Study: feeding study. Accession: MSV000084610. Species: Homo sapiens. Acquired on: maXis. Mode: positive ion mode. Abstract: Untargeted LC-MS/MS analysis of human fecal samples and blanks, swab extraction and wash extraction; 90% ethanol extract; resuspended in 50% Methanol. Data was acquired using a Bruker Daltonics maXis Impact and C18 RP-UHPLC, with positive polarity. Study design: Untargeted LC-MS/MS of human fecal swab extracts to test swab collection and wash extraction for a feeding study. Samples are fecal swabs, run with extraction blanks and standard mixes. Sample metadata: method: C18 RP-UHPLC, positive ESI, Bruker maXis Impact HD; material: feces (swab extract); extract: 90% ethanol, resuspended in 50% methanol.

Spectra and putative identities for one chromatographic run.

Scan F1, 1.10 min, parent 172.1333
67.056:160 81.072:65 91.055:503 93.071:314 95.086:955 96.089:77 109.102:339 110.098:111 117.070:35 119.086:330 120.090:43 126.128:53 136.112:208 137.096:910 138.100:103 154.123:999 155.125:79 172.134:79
Neutral formula C9H17NO2 ([M+H]+); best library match gabapentin, SMILES NCC1(CC(=O)O)CCCCC1. No standard was run, so an isomer is possible.
Peak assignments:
  91.055 = C7H7+ (loss of C2H11NO2)
  93.071 = C7H9+ (loss of C2H9NO2)
  95.086 = C7H11+ (loss of C2H7NO2)
  109.102 = C8H13+ (loss of CH5NO2)
  119.086 = C9H11+ (loss of 2 H2O + NH3)
  126.128 = C8H16N+ (loss of CH2O2)
  136.112 = C9H14N+ (loss of 2 H2O)
  137.096 = C9H13O+ (loss of H2O + NH3)
  154.123 = C9H16NO+ (loss of H2O)
  172.134 = C9H18NO2+ precursor

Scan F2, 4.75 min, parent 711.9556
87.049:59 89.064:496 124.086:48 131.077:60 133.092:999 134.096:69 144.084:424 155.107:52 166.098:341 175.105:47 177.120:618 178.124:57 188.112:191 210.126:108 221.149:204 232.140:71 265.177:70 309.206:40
Unassigned.

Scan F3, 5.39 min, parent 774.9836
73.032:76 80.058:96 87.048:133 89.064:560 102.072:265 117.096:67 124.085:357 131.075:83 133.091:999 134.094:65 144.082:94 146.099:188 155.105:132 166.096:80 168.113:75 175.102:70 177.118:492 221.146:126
Not annotated.
